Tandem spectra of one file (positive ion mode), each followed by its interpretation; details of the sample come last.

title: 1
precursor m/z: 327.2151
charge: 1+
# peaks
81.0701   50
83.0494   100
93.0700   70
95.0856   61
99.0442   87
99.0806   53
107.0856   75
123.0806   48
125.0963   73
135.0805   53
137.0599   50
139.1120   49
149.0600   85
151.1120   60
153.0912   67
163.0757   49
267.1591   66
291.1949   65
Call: Likely formula C18H30O5 ([M+H]+, ion C18H31O5+). Estimated probability 0.94. Observed at 3.0 min.
Assigned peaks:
  m/z 291.1949 C18H27O3+ loss of 2 H2O
  m/z 267.1591 C15H23O4+ loss of C3H8O
  m/z 163.0757 C10H11O2+
  m/z 153.0912 C9H13O2+
  m/z 151.1120 C10H15O+
  m/z 149.0600 C9H9O2+
  m/z 139.1120 C9H15O+
  m/z 137.0599 C8H9O2+
  m/z 135.0805 C9H11O+
  m/z 107.0856 C8H11+
  m/z 99.0806 C6H11O+
  m/z 99.0442 C5H7O2+
  m/z 95.0856 C7H11+
  m/z 93.0700 C7H9+
  m/z 83.0494 C5H7O+
  m/z 81.0701 C6H9+

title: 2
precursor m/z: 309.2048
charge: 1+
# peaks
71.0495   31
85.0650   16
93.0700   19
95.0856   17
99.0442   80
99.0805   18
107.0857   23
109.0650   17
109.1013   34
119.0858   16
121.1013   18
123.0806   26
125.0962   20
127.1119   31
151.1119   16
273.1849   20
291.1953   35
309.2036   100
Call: Unknown. Observed at 3.0 min.

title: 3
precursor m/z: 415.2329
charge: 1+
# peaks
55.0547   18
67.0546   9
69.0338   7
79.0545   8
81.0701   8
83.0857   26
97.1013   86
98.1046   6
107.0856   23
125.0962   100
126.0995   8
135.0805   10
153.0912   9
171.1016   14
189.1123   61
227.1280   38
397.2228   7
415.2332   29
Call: The ion is C21H35O8+. Estimated probability 0.94. Observed at 3.0 min.
Assigned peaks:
  m/z 415.2332 C21H35O8+ (precursor)
  m/z 397.2228 C21H33O7+ loss of H2O
  m/z 227.1280 C12H19O4+
  m/z 189.1123 C9H17O4+
  m/z 171.1016 C9H15O3+
  m/z 153.0912 C9H13O2+
  m/z 135.0805 C9H11O+
  m/z 107.0856 C8H11+
  m/z 97.1013 C7H13+
  m/z 83.0857 C6H11+
  m/z 81.0701 C6H9+
  m/z 79.0545 C6H7+
  m/z 69.0338 C4H5O+
  m/z 67.0546 C5H7+
  m/z 55.0547 C4H7+

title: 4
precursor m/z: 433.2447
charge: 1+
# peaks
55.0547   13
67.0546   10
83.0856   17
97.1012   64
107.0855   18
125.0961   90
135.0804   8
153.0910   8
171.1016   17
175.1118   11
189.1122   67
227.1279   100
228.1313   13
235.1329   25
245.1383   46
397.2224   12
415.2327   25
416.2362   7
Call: Best ion formula, uncertain: C21H37O9+. Observed at 3.0 min.
Assigned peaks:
  m/z 415.2327 C21H35O8+ loss of H2O
  m/z 397.2224 C21H33O7+ loss of 2 H2O
  m/z 245.1383 C12H21O5+
  m/z 235.1329 C14H19O3+
  m/z 227.1279 C12H19O4+
  m/z 189.1122 C9H17O4+
  m/z 175.1118 C12H15O+
  m/z 171.1016 C9H15O3+
  m/z 153.0910 C9H13O2+
  m/z 135.0804 C9H11O+
  m/z 107.0855 C8H11+
  m/z 97.1012 C7H13+
  m/z 83.0856 C6H11+
  m/z 67.0546 C5H7+
  m/z 55.0547 C4H7+

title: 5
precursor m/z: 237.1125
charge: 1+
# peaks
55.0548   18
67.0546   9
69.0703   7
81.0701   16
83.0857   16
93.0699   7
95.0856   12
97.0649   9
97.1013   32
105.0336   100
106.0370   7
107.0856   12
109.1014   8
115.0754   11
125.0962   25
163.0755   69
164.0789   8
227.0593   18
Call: Likely formula C13H16O4 ([M+H]+, ion C13H17O4+). Class: Benzene and substituted derivatives. Estimated probability 0.94. Observed at 3.0 min.
Structure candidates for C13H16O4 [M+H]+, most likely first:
  0.07 3-propanoyloxypropyl benzoate, CCC(=O)OCCCOC(=O)c1ccccc1
  0.04 3-(oxiran-2-ylmethoxy)propyl benzoate, O=C(OCCCOCC1CO1)c1ccccc1
  0.89 something else
Assigned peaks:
  m/z 163.0755 C10H11O2+ loss of C3H6O2
  m/z 115.0754 C6H11O2+
  m/z 109.1014 C8H13+
  m/z 107.0856 C8H11+
  m/z 105.0336 C7H5O+
  m/z 97.1013 C7H13+
  m/z 97.0649 C6H9O+
  m/z 95.0856 C7H11+
  m/z 93.0699 C7H9+
  m/z 83.0857 C6H11+
  m/z 81.0701 C6H9+
  m/z 69.0703 C5H9+
  m/z 67.0546 C5H7+
  m/z 55.0548 C4H7+

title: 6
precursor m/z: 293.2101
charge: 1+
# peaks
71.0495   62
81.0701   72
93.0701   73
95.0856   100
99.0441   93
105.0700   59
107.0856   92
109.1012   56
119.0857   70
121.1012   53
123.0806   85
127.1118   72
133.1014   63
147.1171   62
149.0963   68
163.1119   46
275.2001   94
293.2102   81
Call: The ion is C18H29O3+. Class: Fatty Acyls. Estimated probability 1.00. Observed at 3.0 min.
Assigned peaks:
  m/z 293.2102 C18H29O3+ (precursor)
  m/z 275.2001 C18H27O2+ loss of H2O
  m/z 163.1119 C11H15O+
  m/z 149.0963 C10H13O+
  m/z 147.1171 C11H15+
  m/z 133.1014 C10H13+
  m/z 127.1118 C8H15O+
  m/z 119.0857 C9H11+
  m/z 109.1012 C8H13+
  m/z 107.0856 C8H11+
  m/z 105.0700 C8H9+
  m/z 99.0441 C5H7O2+
  m/z 95.0856 C7H11+
  m/z 93.0701 C7H9+
  m/z 81.0701 C6H9+
  m/z 71.0495 C4H7O+

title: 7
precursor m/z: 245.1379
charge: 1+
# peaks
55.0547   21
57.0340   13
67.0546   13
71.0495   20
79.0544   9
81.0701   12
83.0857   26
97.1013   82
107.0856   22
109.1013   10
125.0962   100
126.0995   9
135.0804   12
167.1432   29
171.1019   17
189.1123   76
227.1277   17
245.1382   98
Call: The ion is C12H21O5+. Estimated probability 1.00. Observed at 3.0 min.
Assigned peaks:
  m/z 245.1382 C12H21O5+ (precursor)
  m/z 227.1277 C12H19O4+ loss of H2O
  m/z 189.1123 C9H17O4+ loss of C3H4O
  m/z 171.1019 C9H15O3+ loss of C3H6O2
  m/z 167.1432 C11H19O+ loss of CH2O4
  m/z 135.0804 C9H11O+
  m/z 109.1013 C8H13+
  m/z 107.0856 C8H11+
  m/z 97.1013 C7H13+
  m/z 83.0857 C6H11+
  m/z 81.0701 C6H9+
  m/z 79.0544 C6H7+
  m/z 71.0495 C4H7O+
  m/z 67.0546 C5H7+
  m/z 57.0340 C3H5O+
  m/z 55.0547 C4H7+

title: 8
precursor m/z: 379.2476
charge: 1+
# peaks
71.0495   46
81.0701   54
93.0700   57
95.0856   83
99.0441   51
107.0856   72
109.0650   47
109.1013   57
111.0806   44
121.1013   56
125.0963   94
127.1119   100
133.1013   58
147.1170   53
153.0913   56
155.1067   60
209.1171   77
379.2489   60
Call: The ion is C22H35O5+. Estimated probability 1.00. Observed at 3.0 min.
Assigned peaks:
  m/z 379.2489 C22H35O5+ (precursor)
  m/z 209.1171 C12H17O3+
  m/z 155.1067 C9H15O2+
  m/z 153.0913 C9H13O2+
  m/z 147.1170 C11H15+
  m/z 133.1013 C10H13+
  m/z 127.1119 C8H15O+
  m/z 111.0806 C7H11O+
  m/z 109.1013 C8H13+
  m/z 109.0650 C7H9O+
  m/z 107.0856 C8H11+
  m/z 99.0441 C5H7O2+
  m/z 95.0856 C7H11+
  m/z 93.0700 C7H9+
  m/z 81.0701 C6H9+
  m/z 71.0495 C4H7O+

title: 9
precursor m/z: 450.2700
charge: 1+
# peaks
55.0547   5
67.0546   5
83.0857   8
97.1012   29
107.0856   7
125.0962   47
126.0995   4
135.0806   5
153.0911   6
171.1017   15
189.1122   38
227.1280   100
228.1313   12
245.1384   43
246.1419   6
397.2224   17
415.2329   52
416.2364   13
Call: Best ion formula, uncertain: C21H40NO9+. Observed at 3.0 min.
Assigned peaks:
  m/z 415.2329 C21H35O8+ loss of H2O + NH3
  m/z 397.2224 C21H33O7+ loss of 2 H2O + NH3
  m/z 245.1384 C12H21O5+
  m/z 227.1280 C12H19O4+
  m/z 189.1122 C9H17O4+
  m/z 171.1017 C9H15O3+
  m/z 153.0911 C9H13O2+
  m/z 135.0806 C9H11O+
  m/z 107.0856 C8H11+
  m/z 97.1012 C7H13+
  m/z 83.0857 C6H11+
  m/z 67.0546 C5H7+
  m/z 55.0547 C4H7+

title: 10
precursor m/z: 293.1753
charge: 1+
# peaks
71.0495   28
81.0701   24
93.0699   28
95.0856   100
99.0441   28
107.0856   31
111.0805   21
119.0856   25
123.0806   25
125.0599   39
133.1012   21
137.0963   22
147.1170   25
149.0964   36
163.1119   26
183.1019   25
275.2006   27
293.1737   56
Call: The ion is C17H25O4+. Estimated probability 0.99. Observed at 3.1 min.
Assigned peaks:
  m/z 293.1737 C17H25O4+ (precursor)
  m/z 183.1019 C10H15O3+
  m/z 163.1119 C11H15O+
  m/z 149.0964 C10H13O+
  m/z 147.1170 C11H15+
  m/z 137.0963 C9H13O+
  m/z 133.1012 C10H13+
  m/z 125.0599 C7H9O2+
  m/z 119.0856 C9H11+
  m/z 111.0805 C7H11O+
  m/z 107.0856 C8H11+
  m/z 99.0441 C5H7O2+
  m/z 95.0856 C7H11+
  m/z 93.0699 C7H9+
  m/z 81.0701 C6H9+
  m/z 71.0495 C4H7O+

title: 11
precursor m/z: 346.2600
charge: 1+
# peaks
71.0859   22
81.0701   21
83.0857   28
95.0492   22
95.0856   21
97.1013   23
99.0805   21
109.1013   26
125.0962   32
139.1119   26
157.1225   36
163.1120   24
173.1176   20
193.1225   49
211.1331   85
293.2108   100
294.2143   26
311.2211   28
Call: Likely formula C18H32O5 ([M+NH4]+, ion C18H36NO5+). Estimated probability 0.94. Observed at 3.1 min.
Assigned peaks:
  m/z 311.2211 C18H31O4+ loss of H2O + NH3
  m/z 293.2108 C18H29O3+ loss of 2 H2O + NH3
  m/z 173.1176 C9H17O3+
  m/z 163.1120 C11H15O+
  m/z 157.1225 C9H17O2+
  m/z 139.1119 C9H15O+
  m/z 109.1013 C8H13+
  m/z 99.0805 C6H11O+
  m/z 97.1013 C7H13+
  m/z 95.0856 C7H11+
  m/z 95.0492 C6H7O+
  m/z 83.0857 C6H11+
  m/z 81.0701 C6H9+
  m/z 71.0859 C5H11+

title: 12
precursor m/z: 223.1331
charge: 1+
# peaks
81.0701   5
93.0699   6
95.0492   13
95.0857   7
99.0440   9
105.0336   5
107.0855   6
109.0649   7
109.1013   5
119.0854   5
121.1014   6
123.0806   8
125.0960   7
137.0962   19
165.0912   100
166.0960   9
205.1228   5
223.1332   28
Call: Likely formula C13H18O3 ([M+H]+, ion C13H19O3+). Estimated probability 0.90. Observed at 3.1 min.
Structure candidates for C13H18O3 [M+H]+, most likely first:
  0.10 2,5,7,8-tetramethyl-3,4-dihydrochromene-2,6-diol, Cc1c(C)c2c(c(C)c1O)CCC(C)(O)O2
  0.90 something else
Assigned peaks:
  m/z 223.1332 C13H19O3+ (precursor)
  m/z 205.1228 C13H17O2+ loss of H2O
  m/z 165.0912 C10H13O2+ loss of C3H6O
  m/z 137.0962 C9H13O+ loss of C4H6O2
  m/z 119.0854 C9H11+
  m/z 109.1013 C8H13+
  m/z 109.0649 C7H9O+
  m/z 107.0855 C8H11+
  m/z 105.0336 C7H5O+
  m/z 99.0440 C5H7O2+
  m/z 95.0857 C7H11+
  m/z 95.0492 C6H7O+
  m/z 93.0699 C7H9+
  m/z 81.0701 C6H9+

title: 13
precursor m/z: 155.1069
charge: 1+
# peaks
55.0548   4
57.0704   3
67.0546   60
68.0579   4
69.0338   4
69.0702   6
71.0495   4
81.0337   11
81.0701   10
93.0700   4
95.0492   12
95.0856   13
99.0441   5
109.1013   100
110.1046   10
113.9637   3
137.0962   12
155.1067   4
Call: The ion is C9H15O2+. Estimated probability 1.00. Observed at 3.1 min.
Assigned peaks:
  m/z 155.1067 C9H15O2+ (precursor)
  m/z 137.0962 C9H13O+ loss of H2O
  m/z 109.1013 C8H13+ loss of CH2O2
  m/z 99.0441 C5H7O2+ loss of C4H8
  m/z 95.0856 C7H11+ loss of C2H4O2
  m/z 95.0492 C6H7O+ loss of C3H8O
  m/z 93.0700 C7H9+ loss of C2H6O2
  m/z 81.0701 C6H9+ loss of C3H6O2
  m/z 81.0337 C5H5O+ loss of C4H10O
  m/z 69.0702 C5H9+ loss of C4H6O2
  m/z 69.0338 C4H5O+ loss of C5H10O
  m/z 67.0546 C5H7+ loss of C4H8O2
  m/z 55.0548 C4H7+

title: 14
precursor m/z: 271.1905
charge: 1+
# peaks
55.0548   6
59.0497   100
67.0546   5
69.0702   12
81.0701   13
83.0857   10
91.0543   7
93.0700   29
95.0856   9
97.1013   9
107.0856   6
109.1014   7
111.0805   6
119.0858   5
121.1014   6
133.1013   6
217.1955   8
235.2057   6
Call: Likely formula C15H26O4 ([M+H]+, ion C15H27O4+). Estimated probability 0.92. Observed at 3.1 min.
Assigned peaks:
  m/z 133.1013 C10H13+
  m/z 119.0858 C9H11+
  m/z 111.0805 C7H11O+
  m/z 109.1014 C8H13+
  m/z 107.0856 C8H11+
  m/z 97.1013 C7H13+
  m/z 95.0856 C7H11+
  m/z 93.0700 C7H9+
  m/z 91.0543 C7H7+
  m/z 83.0857 C6H11+
  m/z 81.0701 C6H9+
  m/z 69.0702 C5H9+
  m/z 67.0546 C5H7+
  m/z 59.0497 C3H7O+
  m/z 55.0548 C4H7+

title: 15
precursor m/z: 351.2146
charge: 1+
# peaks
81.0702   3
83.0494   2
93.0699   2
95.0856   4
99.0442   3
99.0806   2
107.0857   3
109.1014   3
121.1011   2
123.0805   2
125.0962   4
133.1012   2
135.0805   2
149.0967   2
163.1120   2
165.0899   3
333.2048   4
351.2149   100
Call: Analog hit: FA 18:3;O2 | [M+H-H2O]+ | delta +58.0055 | +C2H2O2. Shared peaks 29, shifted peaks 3. That gives C20H31O5+. Treat the relationship as a lead only. Observed at 3.1 min.
Assigned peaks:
  m/z 351.2149 C20H31O5+ (precursor)
  m/z 333.2048 C20H29O4+ loss of H2O
  m/z 163.1120 C11H15O+
  m/z 149.0967 C10H13O+
  m/z 135.0805 C9H11O+
  m/z 133.1012 C10H13+
  m/z 109.1014 C8H13+
  m/z 107.0857 C8H11+
  m/z 95.0856 C7H11+
  m/z 93.0699 C7H9+
  m/z 83.0494 C5H7O+
  m/z 81.0702 C6H9+

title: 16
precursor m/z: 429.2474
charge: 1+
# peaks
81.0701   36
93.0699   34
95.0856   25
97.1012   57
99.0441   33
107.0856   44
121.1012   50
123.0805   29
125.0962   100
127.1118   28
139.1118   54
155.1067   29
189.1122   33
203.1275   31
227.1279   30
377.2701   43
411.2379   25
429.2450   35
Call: The ion is C22H37O8+. Estimated probability 0.98. Observed at 3.1 min.
Assigned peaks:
  m/z 429.2450 C22H37O8+ (precursor)
  m/z 411.2379 C22H35O7+ loss of H2O
  m/z 227.1279 C12H19O4+
  m/z 203.1275 C10H19O4+
  m/z 189.1122 C9H17O4+
  m/z 155.1067 C9H15O2+
  m/z 139.1118 C9H15O+
  m/z 127.1118 C8H15O+
  m/z 107.0856 C8H11+
  m/z 99.0441 C5H7O2+
  m/z 97.1012 C7H13+
  m/z 95.0856 C7H11+
  m/z 93.0699 C7H9+
  m/z 81.0701 C6H9+

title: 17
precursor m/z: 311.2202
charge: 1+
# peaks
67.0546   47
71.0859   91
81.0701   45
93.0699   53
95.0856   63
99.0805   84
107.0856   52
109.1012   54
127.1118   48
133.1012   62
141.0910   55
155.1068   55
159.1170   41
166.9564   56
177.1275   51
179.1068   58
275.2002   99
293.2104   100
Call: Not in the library, but it fragments like FA 18:2;O offset by +13.9793 = +O -H2. 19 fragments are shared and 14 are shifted. That gives C18H30O4 ([M+H]+). Treat the relationship as a lead only. Observed at 3.2 min.
Assigned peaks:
  m/z 293.2104 C18H29O3+ loss of H2O
  m/z 275.2002 C18H27O2+ loss of 2 H2O
  m/z 179.1068 C11H15O2+
  m/z 177.1275 C12H17O+
  m/z 141.0910 C8H13O2+
  m/z 133.1012 C10H13+
  m/z 127.1118 C8H15O+
  m/z 109.1012 C8H13+
  m/z 107.0856 C8H11+
  m/z 99.0805 C6H11O+
  m/z 95.0856 C7H11+
  m/z 93.0699 C7H9+
  m/z 81.0701 C6H9+
  m/z 71.0859 C5H11+
  m/z 67.0546 C5H7+

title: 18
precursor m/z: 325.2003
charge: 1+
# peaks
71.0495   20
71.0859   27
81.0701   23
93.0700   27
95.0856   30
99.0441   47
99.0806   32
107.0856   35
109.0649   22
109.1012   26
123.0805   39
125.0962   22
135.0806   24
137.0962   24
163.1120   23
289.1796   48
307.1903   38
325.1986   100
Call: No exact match. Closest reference: FA 18:2;O3 ([M+H-2H2O]+ 293.2111), shifted by +31.9898 (+O2). 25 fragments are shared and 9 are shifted. Ion formula C18H29O5+. The scaffold is a hypothesis. Observed at 3.2 min.
Assigned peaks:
  m/z 325.1986 C18H29O5+ (precursor)
  m/z 307.1903 C18H27O4+ loss of H2O
  m/z 289.1796 C18H25O3+ loss of 2 H2O
  m/z 163.1120 C11H15O+
  m/z 137.0962 C9H13O+
  m/z 135.0806 C9H11O+
  m/z 109.1012 C8H13+
  m/z 109.0649 C7H9O+
  m/z 107.0856 C8H11+
  m/z 99.0441 C5H7O2+
  m/z 95.0856 C7H11+
  m/z 93.0700 C7H9+
  m/z 81.0701 C6H9+

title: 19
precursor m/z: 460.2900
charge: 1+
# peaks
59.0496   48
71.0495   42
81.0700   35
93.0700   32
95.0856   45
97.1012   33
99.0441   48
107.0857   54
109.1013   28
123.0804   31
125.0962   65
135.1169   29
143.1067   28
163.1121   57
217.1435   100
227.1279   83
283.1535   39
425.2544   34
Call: Likely formula C23H38O8 ([M+NH4]+, ion C23H42NO8+). Estimated probability 0.97. Observed at 3.2 min.
Assigned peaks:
  m/z 425.2544 C23H37O7+ loss of H2O + NH3
  m/z 283.1535 C15H23O5+
  m/z 227.1279 C12H19O4+
  m/z 217.1435 C11H21O4+
  m/z 163.1121 C11H15O+
  m/z 143.1067 C8H15O2+
  m/z 135.1169 C10H15+
  m/z 109.1013 C8H13+
  m/z 107.0857 C8H11+
  m/z 99.0441 C5H7O2+
  m/z 97.1012 C7H13+
  m/z 95.0856 C7H11+
  m/z 93.0700 C7H9+
  m/z 81.0700 C6H9+
  m/z 71.0495 C4H7O+
  m/z 59.0496 C3H7O+

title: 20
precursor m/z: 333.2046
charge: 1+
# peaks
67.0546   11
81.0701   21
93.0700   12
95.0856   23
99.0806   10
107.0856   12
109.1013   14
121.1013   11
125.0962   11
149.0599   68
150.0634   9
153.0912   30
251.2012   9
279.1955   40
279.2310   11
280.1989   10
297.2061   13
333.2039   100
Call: The ion is C18H30NaO4+. Another ion of the same compound would help confirm this. Estimated probability 0.98. Observed at 3.2 min.
Assigned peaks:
  m/z 333.2039 C18H30NaO4+ (precursor)
  m/z 297.2061 C17H29O4+ loss of CHNa
  m/z 279.1955 C17H27O3+ loss of CH3NaO
  m/z 251.2012 C16H27O2+ loss of C2H3NaO2
  m/z 153.0912 C9H13O2+
  m/z 149.0599 C9H9O2+
  m/z 109.1013 C8H13+
  m/z 107.0856 C8H11+
  m/z 99.0806 C6H11O+
  m/z 95.0856 C7H11+
  m/z 93.0700 C7H9+
  m/z 81.0701 C6H9+
  m/z 67.0546 C5H7+

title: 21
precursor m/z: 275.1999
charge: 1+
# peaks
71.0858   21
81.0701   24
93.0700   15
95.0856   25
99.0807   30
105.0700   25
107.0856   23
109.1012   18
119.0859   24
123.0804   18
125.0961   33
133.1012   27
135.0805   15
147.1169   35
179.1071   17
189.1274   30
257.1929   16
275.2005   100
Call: The ion is C18H27O2+. Estimated probability 1.00. Observed at 3.2 min.
Assigned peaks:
  m/z 275.2005 C18H27O2+ (precursor)
  m/z 189.1274 C13H17O+ loss of C5H10O
  m/z 179.1071 C11H15O2+ loss of C7H12
  m/z 147.1169 C11H15+
  m/z 135.0805 C9H11O+
  m/z 133.1012 C10H13+
  m/z 119.0859 C9H11+
  m/z 109.1012 C8H13+
  m/z 107.0856 C8H11+
  m/z 105.0700 C8H9+
  m/z 99.0807 C6H11O+
  m/z 95.0856 C7H11+
  m/z 93.0700 C7H9+
  m/z 81.0701 C6H9+
  m/z 71.0858 C5H11+

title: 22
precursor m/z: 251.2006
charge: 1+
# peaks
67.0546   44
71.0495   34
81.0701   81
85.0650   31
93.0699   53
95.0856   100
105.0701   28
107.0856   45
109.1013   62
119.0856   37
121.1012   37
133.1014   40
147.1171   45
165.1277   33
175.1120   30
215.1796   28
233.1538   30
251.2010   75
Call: The ion is C16H27O2+. Estimated probability 1.00. Observed at 3.2 min.
Assigned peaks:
  m/z 251.2010 C16H27O2+ (precursor)
  m/z 215.1796 C16H23+ loss of 2 H2O
  m/z 165.1277 C11H17O+ loss of C5H10O
  m/z 147.1171 C11H15+
  m/z 133.1014 C10H13+
  m/z 119.0856 C9H11+
  m/z 109.1013 C8H13+
  m/z 107.0856 C8H11+
  m/z 105.0701 C8H9+
  m/z 95.0856 C7H11+
  m/z 93.0699 C7H9+
  m/z 85.0650 C5H9O+
  m/z 81.0701 C6H9+
  m/z 71.0495 C4H7O+
  m/z 67.0546 C5H7+

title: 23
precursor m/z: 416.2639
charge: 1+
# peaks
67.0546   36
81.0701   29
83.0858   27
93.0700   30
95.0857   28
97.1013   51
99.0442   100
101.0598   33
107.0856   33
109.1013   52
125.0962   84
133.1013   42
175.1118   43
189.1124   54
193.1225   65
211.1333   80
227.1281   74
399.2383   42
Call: Likely formula C21H34O7 ([M+NH4]+, ion C21H38NO7+). Estimated probability 0.97. Observed at 3.2 min.
Assigned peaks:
  m/z 399.2383 C21H35O7+ loss of NH3
  m/z 227.1281 C12H19O4+
  m/z 211.1333 C12H19O3+
  m/z 193.1225 C12H17O2+
  m/z 189.1124 C9H17O4+
  m/z 175.1118 C12H15O+
  m/z 133.1013 C10H13+
  m/z 109.1013 C8H13+
  m/z 107.0856 C8H11+
  m/z 101.0598 C5H9O2+
  m/z 99.0442 C5H7O2+
  m/z 97.1013 C7H13+
  m/z 95.0857 C7H11+
  m/z 93.0700 C7H9+
  m/z 83.0858 C6H11+
  m/z 81.0701 C6H9+
  m/z 67.0546 C5H7+

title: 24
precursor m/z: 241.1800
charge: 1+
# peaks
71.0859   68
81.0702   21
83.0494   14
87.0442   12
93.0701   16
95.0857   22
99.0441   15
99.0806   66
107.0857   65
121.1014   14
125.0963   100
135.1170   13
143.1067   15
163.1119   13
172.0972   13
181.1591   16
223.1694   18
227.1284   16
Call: Likely formula C14H24O3 ([M+H]+, ion C14H25O3+). Estimated probability 0.81. Observed at 3.2 min.
Assigned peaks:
  m/z 223.1694 C14H23O2+ loss of H2O
  m/z 181.1591 C12H21O+ loss of C2H4O2
  m/z 163.1119 C11H15O+ loss of C3H10O2
  m/z 143.1067 C8H15O2+ loss of C6H10O
  m/z 135.1170 C10H15+
  m/z 107.0857 C8H11+
  m/z 99.0806 C6H11O+
  m/z 99.0441 C5H7O2+
  m/z 95.0857 C7H11+
  m/z 93.0701 C7H9+
  m/z 87.0442 C4H7O2+
  m/z 83.0494 C5H7O+
  m/z 81.0702 C6H9+
  m/z 71.0859 C5H11+

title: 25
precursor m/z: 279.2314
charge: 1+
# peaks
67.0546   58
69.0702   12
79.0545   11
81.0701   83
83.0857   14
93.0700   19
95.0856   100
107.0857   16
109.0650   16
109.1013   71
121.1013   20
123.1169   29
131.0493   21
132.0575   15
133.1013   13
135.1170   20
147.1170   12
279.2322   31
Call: The ion is C18H31O2+. Class: Fatty Acyls. Estimated probability 1.00. Observed at 3.2 min.
Assigned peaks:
  m/z 279.2322 C18H31O2+ (precursor)
  m/z 147.1170 C11H15+
  m/z 135.1170 C10H15+
  m/z 133.1013 C10H13+
  m/z 123.1169 C9H15+
  m/z 109.1013 C8H13+
  m/z 109.0650 C7H9O+
  m/z 107.0857 C8H11+
  m/z 95.0856 C7H11+
  m/z 93.0700 C7H9+
  m/z 83.0857 C6H11+
  m/z 81.0701 C6H9+
  m/z 79.0545 C6H7+
  m/z 69.0702 C5H9+
  m/z 67.0546 C5H7+

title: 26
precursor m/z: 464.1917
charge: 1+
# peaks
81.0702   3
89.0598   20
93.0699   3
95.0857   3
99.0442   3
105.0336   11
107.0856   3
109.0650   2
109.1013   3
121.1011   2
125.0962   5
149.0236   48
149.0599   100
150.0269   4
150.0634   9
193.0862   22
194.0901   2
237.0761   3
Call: Likely formula C23H26O9 ([M+NH4]+, ion C23H30NO9+). Class: Benzene and substituted derivatives. Estimated probability 0.97. Observed at 3.2 min.
Structure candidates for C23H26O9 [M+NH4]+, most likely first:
  0.23 O=C(OCCOCCOC(=O)c1ccccc1C(=O)OCCOCCO)c1ccccc1 (in silico)
  0.77 something else
Assigned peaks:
  m/z 193.0862 C11H13O3+
  m/z 149.0599 C9H9O2+
  m/z 149.0236 C8H5O3+
  m/z 105.0336 C7H5O+
  m/z 89.0598 C4H9O2+

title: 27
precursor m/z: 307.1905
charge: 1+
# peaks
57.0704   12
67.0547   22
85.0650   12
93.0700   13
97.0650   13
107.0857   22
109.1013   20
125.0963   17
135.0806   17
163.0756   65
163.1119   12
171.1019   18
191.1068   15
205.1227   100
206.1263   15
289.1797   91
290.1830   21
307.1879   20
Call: The ion is C18H27O4+. Estimated probability 1.00. Observed at 3.3 min.
Assigned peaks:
  m/z 307.1879 C18H27O4+ (precursor)
  m/z 289.1797 C18H25O3+ loss of H2O
  m/z 205.1227 C13H17O2+
  m/z 191.1068 C12H15O2+
  m/z 171.1019 C9H15O3+
  m/z 163.1119 C11H15O+
  m/z 163.0756 C10H11O2+
  m/z 135.0806 C9H11O+
  m/z 109.1013 C8H13+
  m/z 107.0857 C8H11+
  m/z 97.0650 C6H9O+
  m/z 93.0700 C7H9+
  m/z 85.0650 C5H9O+
  m/z 67.0547 C5H7+
  m/z 57.0704 C4H9+

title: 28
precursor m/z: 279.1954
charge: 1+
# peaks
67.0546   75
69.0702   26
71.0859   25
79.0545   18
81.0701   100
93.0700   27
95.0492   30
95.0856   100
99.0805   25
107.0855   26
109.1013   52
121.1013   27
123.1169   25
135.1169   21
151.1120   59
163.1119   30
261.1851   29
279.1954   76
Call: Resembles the [M+H]+ spectrum of FA 18:3;O (m/z 295.2268); the precursor differs by -CH4. 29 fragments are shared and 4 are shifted. Likely C17H26O3, observed as [M+H]+. The formula is firmer than the structure. Observed at 3.3 min.
Assigned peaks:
  m/z 279.1954 C17H27O3+ (precursor)
  m/z 261.1851 C17H25O2+ loss of H2O
  m/z 163.1119 C11H15O+
  m/z 151.1120 C10H15O+
  m/z 135.1169 C10H15+
  m/z 123.1169 C9H15+
  m/z 109.1013 C8H13+
  m/z 107.0855 C8H11+
  m/z 99.0805 C6H11O+
  m/z 95.0856 C7H11+
  m/z 95.0492 C6H7O+
  m/z 93.0700 C7H9+
  m/z 81.0701 C6H9+
  m/z 79.0545 C6H7+
  m/z 71.0859 C5H11+
  m/z 69.0702 C5H9+
  m/z 67.0546 C5H7+

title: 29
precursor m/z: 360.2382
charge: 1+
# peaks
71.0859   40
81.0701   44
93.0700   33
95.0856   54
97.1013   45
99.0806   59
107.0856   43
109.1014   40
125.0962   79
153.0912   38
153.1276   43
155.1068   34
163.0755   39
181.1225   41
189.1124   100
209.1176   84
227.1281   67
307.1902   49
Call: Likely formula C18H30O6 ([M+NH4]+, ion C18H34NO6+). Estimated probability 0.98. Observed at 3.3 min.
Assigned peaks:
  m/z 307.1902 C18H27O4+ loss of 2 H2O + NH3
  m/z 227.1281 C12H19O4+
  m/z 189.1124 C9H17O4+
  m/z 181.1225 C11H17O2+
  m/z 163.0755 C10H11O2+
  m/z 155.1068 C9H15O2+
  m/z 153.1276 C10H17O+
  m/z 153.0912 C9H13O2+
  m/z 109.1014 C8H13+
  m/z 107.0856 C8H11+
  m/z 99.0806 C6H11O+
  m/z 97.1013 C7H13+
  m/z 95.0856 C7H11+
  m/z 93.0700 C7H9+
  m/z 81.0701 C6H9+
  m/z 71.0859 C5H11+

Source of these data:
Organism or sample type: Homo sapiens
Mass spectrometer: Q Exactive
Method: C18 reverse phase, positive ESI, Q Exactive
Extract: ethanol-water (9:1)
Material: arm skin swab
Time: day 4
Repository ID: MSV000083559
